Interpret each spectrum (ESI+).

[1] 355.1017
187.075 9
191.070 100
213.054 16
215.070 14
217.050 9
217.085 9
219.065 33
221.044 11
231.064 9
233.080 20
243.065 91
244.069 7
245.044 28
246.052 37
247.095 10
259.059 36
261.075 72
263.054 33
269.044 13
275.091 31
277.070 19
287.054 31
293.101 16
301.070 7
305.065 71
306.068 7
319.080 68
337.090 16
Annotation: Ion formula C16H19O9+; adduct and structure open. Elutes at 2.9 min.
Peaks: m/z 187.075 C12H11O2+ | m/z 191.070 C11H11O3+ | m/z 213.054 C13H9O3+ | m/z 215.070 C13H11O3+ | m/z 217.050 C12H9O4+ | m/z 217.085 C13H13O3+ | m/z 219.065 C12H11O4+ | m/z 221.044 C11H9O5+ | m/z 231.064 C13H11O4+ | m/z 233.080 C13H13O4+ | m/z 243.065 C14H11O4+ | m/z 245.044 C13H9O5+ | m/z 246.052 C13H10O5+• | m/z 247.095 C14H15O4+ | m/z 259.059 C14H11O5+ loss of C2H8O4 | m/z 261.075 C14H13O5+ loss of C2H6O4 | m/z 263.054 C13H11O6+ loss of C3H8O3 | m/z 269.044 C15H9O5+ loss of CH10O4 | m/z 275.091 C15H15O5+ loss of CH4O4 | m/z 277.070 C14H13O6+ loss of C2H6O3 | m/z 287.054 C15H11O6+ loss of CH8O3 | m/z 293.101 C15H17O6+ loss of CH2O3 | m/z 301.070 C16H13O6+ loss of 3 H2O | m/z 305.065 C15H13O7+ loss of CH6O2 | m/z 319.080 C16H15O7+ loss of 2 H2O | m/z 337.090 C16H17O8+ loss of H2O

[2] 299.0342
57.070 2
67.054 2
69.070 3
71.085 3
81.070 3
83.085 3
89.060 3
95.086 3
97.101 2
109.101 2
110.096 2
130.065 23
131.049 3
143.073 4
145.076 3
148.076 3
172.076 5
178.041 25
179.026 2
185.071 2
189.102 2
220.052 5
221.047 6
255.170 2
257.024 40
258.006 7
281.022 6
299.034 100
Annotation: Ion formula C13H13Cl2N2O2+; adduct and structure open. Elutes at 1.6 min.
Peaks: m/z 57.070 C4H9+ | m/z 67.054 C5H7+ | m/z 69.070 C5H9+ | m/z 71.085 C5H11+ | m/z 81.070 C6H9+ | m/z 83.085 C6H11+ | m/z 95.086 C7H11+ | m/z 110.096 C7H12N+ | m/z 130.065 C9H8N+ | m/z 131.049 C9H7O+ | m/z 143.073 C10H9N+• | m/z 145.076 C9H9N2+ | m/z 148.076 C9H10NO+ | m/z 172.076 C11H10NO+ | m/z 178.041 C10H9ClN+ | m/z 179.026 C10H8ClO+ | m/z 185.071 C11H9N2O+ | m/z 189.102 C11H13N2O+ | m/z 220.052 C12H11ClNO+ loss of CH2ClNO | m/z 221.047 C11H10ClN2O+ loss of C2H3ClO | m/z 257.024 C11H11Cl2N2O+ loss of C2H2O | m/z 299.034 C13H13Cl2N2O2+ precursor

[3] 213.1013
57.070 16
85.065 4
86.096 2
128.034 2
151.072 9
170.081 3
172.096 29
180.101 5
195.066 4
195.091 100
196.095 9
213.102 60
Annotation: Likely formula C13H12N2O ([M+H]+, ion C13H13N2O+). Elutes at 2.9 min.
Peaks: m/z 195.091 C13H11N2+ loss of H2O | m/z 213.102 C13H13N2O+ precursor
Ranked candidates for C13H12N2O [M+H]+: Cordysinin C, CC(O)c1nccc2c1[nH]c1ccccc12 (0.16) | 2-(9H-beta-Carbolin-1-yl)ethanol, OCCc1nccc2c1[nH]c1ccccc12 (0.10) | none of these (0.74)

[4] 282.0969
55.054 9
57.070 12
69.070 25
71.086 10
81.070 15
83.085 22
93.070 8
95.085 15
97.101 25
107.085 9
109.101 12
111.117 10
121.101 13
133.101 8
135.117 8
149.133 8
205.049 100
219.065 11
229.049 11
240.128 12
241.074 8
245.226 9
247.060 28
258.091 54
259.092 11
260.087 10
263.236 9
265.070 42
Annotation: Likely formula C13H12O6 ([M+NH4]+, ion C13H16NO6+). Elutes at 2.7 min.
Peaks: m/z 55.054 C4H7+ | m/z 57.070 C4H9+ | m/z 69.070 C5H9+ | m/z 71.086 C5H11+ | m/z 81.070 C6H9+ | m/z 83.085 C6H11+ | m/z 93.070 C7H9+ | m/z 95.085 C7H11+ | m/z 97.101 C7H13+ | m/z 107.085 C8H11+ | m/z 109.101 C8H13+ | m/z 121.101 C9H13+ | m/z 133.101 C10H13+ | m/z 135.117 C10H15+ | m/z 205.049 C11H9O4+ loss of C2H7NO2 | m/z 219.065 C12H11O4+ loss of CH5NO2 | m/z 229.049 C13H9O4+ loss of 2 H2O + NH3 | m/z 247.060 C13H11O5+ loss of H2O + NH3 | m/z 265.070 C13H13O6+ loss of NH3

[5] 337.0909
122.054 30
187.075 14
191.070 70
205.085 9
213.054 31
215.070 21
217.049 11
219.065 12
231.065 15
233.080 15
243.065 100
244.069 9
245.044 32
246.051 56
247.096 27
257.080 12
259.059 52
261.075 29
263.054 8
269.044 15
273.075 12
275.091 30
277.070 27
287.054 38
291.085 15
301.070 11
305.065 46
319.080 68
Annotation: Ion formula C16H17O8+; adduct and structure open. Elutes at 2.9 min.
Peaks: m/z 187.075 C12H11O2+ | m/z 191.070 C11H11O3+ | m/z 205.085 C12H13O3+ | m/z 213.054 C13H9O3+ | m/z 215.070 C13H11O3+ | m/z 217.049 C12H9O4+ | m/z 219.065 C12H11O4+ | m/z 231.065 C13H11O4+ | m/z 233.080 C13H13O4+ | m/z 243.065 C14H11O4+ loss of C2H6O4 | m/z 245.044 C13H9O5+ loss of C3H8O3 | m/z 246.051 C13H10O5+• | m/z 247.096 C14H15O4+ loss of C2H2O4 | m/z 257.080 C15H13O4+ loss of CH4O4 | m/z 259.059 C14H11O5+ loss of C2H6O3 | m/z 261.075 C14H13O5+ loss of C2H4O3 | m/z 263.054 C13H11O6+ loss of C3H6O2 | m/z 269.044 C15H9O5+ loss of CH8O3 | m/z 273.075 C15H13O5+ loss of CH2O2 + H2O | m/z 275.091 C15H15O5+ loss of CH2O3 | m/z 277.070 C14H13O6+ loss of C2H4O2 | m/z 287.054 C15H11O6+ loss of CH6O2 | m/z 291.085 C15H15O6+ loss of CH2O2 | m/z 301.070 C16H13O6+ loss of 2 H2O | m/z 305.065 C15H13O7+ loss of CH4O | m/z 319.080 C16H15O7+ loss of H2O

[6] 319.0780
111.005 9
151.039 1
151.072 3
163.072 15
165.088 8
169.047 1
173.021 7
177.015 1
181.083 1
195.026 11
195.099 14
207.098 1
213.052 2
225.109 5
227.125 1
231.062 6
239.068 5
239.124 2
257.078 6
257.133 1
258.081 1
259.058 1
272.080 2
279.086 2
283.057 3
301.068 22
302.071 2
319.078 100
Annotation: Likely formula C14H16O7 ([M+Na]+, ion C14H16NaO7+). Elutes at 2.8 min.
Peaks: m/z 111.005 C3H4NaO3+ | m/z 151.072 C7H12NaO2+ | m/z 163.072 C8H12NaO2+ | m/z 169.047 C6H10NaO4+ | m/z 173.021 C8H6NaO3+ | m/z 177.015 C7H6NaO4+ | m/z 195.026 C7H8NaO5+ | m/z 213.052 C11H10NaO3+ | m/z 231.062 C11H12NaO4+ loss of C3H4O3 | m/z 239.068 C13H12NaO3+ loss of CH4O4 | m/z 257.078 C13H14NaO4+ loss of CH2O3 | m/z 279.086 C14H15O6+ loss of HNaO | m/z 301.068 C14H14NaO6+ loss of H2O | m/z 319.078 C14H16NaO7+ precursor

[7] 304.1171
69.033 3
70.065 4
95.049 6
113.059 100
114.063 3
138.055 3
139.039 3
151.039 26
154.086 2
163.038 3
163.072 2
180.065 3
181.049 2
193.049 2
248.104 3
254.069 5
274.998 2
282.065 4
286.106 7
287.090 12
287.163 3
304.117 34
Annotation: Tentative composition C16H18NO5+. Elutes at 2.7 min.
Peaks: m/z 95.049 C6H7O+ | m/z 113.059 C6H9O2+ | m/z 151.039 C8H7O3+ | m/z 286.106 C16H16NO4+ loss of H2O | m/z 304.117 C16H18NO5+ precursor

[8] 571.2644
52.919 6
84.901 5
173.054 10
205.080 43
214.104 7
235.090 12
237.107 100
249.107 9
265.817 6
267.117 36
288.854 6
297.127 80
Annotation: Ion formula C18H36N12NaO8+; adduct and structure open. Elutes at 2.2 min.
Peaks: m/z 249.107 C8H14N6NaO2+ | m/z 297.127 C9H18N6NaO4+

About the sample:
Species: Alternaria
Instrument: Q Exactive
Study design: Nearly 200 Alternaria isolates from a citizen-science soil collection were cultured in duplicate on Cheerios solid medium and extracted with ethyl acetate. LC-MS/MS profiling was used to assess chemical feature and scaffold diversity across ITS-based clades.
Extract: ethyl acetate
Time: 3 weeks
Material: fungal culture extract
Method: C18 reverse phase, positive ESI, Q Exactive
Data set: Chemical and Genetic Fungal Diversity
Repository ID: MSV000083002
